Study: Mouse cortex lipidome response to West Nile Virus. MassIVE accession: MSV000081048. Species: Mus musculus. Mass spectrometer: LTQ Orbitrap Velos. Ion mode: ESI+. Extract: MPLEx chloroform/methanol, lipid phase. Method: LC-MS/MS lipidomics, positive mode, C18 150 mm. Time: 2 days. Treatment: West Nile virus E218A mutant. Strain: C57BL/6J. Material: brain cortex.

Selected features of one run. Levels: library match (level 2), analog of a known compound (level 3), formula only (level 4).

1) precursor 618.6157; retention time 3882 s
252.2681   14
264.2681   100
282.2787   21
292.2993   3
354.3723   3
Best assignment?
Level 3: Cer 18:1;O2/23:0 | C41H81NO3 | [M+H-H2O]+.
Peak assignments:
  282.2787 = C18H36NO+
  264.2681 = C18H34N+
  252.2681 = C17H34N+

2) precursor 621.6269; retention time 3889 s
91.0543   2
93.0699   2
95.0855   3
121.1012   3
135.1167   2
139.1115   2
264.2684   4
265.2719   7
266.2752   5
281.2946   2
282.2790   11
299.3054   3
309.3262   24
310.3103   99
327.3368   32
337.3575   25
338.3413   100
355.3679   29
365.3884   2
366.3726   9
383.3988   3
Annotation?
Likely formula C40H80N2O2 ([M+H]+, ion C40H81N2O2+).
Chance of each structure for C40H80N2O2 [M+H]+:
  CCCCCCCCCCCCCCCCCCCC(=O)NCCNC(=O)CCCCCCCCCCCCCCCCC (in silico) (21%)
  something else (79%)
Peak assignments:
  366.3726 = C24H48NO+
  355.3679 = C22H47N2O+
  338.3413 = C22H44NO+
  337.3575 = C22H45N2+
  327.3368 = C20H43N2O+
  310.3103 = C20H40NO+
  309.3262 = C20H41N2+
  282.2790 = C18H36NO+

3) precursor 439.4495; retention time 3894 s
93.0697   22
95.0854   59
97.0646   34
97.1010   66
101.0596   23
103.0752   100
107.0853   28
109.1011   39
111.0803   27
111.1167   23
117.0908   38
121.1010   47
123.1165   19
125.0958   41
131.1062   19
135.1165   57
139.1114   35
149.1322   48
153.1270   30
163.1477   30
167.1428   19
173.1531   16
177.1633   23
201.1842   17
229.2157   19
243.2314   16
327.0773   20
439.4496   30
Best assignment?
Likely formula C29H58O2 ([M+H]+, ion C29H59O2+).
Chance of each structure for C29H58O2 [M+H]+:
  Methyl octacosanoate, CCCCCCCCCCCCCCCCCCCCCCCCCCCC(=O)OC (24%)
  ethyl heptacosanoate, CCCCCCCCCCCCCCCCCCCCCCCCCCC(=O)OCC (4%)
  pentyl tetracosanoate, CCCCCCCCCCCCCCCCCCCCCCCC(=O)OCCCCC (4%)
  something else (68%)
Peak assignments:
  439.4496 = precursor
  243.2314 = C15H31O2+
  229.2157 = C14H29O2+
  201.1842 = C12H25O2+
  177.1633 = C13H21+
  173.1531 = C10H21O2+
  167.1428 = C11H19O+
  163.1477 = C12H19+
  153.1270 = C10H17O+
  149.1322 = C11H17+
  139.1114 = C9H15O+
  135.1165 = C10H15+
  131.1062 = C7H15O2+
  125.0958 = C8H13O+
  123.1165 = C9H15+
  121.1010 = C9H13+
  117.0908 = C6H13O2+
  111.1167 = C8H15+
  111.0803 = C7H11O+
  109.1011 = C8H13+
  107.0853 = C8H11+
  103.0752 = C5H11O2+
  101.0596 = C5H9O2+
  97.1010 = C7H13+
  97.0646 = C6H9O+
  95.0854 = C7H11+
  93.0697 = C7H9+

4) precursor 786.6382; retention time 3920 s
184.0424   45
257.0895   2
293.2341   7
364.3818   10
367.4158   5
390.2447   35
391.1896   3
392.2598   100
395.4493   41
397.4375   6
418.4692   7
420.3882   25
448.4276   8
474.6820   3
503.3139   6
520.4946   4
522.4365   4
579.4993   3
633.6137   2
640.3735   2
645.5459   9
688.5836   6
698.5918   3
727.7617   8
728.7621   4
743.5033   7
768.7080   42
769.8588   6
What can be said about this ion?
Not annotated.

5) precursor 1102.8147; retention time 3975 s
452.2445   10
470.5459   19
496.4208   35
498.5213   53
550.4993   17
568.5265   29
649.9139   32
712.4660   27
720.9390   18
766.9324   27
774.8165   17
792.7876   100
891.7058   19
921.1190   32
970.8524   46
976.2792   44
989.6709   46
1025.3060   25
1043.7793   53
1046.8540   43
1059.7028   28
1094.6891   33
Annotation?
Unknown.

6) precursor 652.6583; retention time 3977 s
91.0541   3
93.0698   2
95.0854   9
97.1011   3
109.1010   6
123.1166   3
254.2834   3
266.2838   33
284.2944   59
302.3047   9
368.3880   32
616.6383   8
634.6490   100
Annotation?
C42H85NO3, seen as [M+H]+: Cer 42:0;O2. Belongs to ceramide.
Peak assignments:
  634.6490 = C42H84NO2+ (H2O lost)
  616.6383 = C42H82NO+ (2 H2O lost)
  368.3880 = C24H50NO+
  302.3047 = C18H40NO2+
  284.2944 = C18H38NO+
  266.2838 = C18H36N+
  254.2834 = C17H36N+
  123.1166 = C9H15+
  109.1010 = C8H13+
  97.1011 = C7H13+
  95.0854 = C7H11+
  93.0698 = C7H9+
  91.0541 = C7H7+

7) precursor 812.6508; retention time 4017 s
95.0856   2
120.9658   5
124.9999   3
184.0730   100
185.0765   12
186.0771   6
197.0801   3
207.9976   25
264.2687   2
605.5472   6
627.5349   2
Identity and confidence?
Precursor ion composition C47H91NO7P+; no structure assigned.
Peak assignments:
  605.5472 = C39H73O4+
  184.0730 = C5H15NO4P+

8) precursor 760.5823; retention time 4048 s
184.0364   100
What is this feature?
Ion formula C42H83NO8P+; adduct and structure open. Likely class: Glycerophospholipids.
Peak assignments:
  184.0364 = C4H11NO5P+
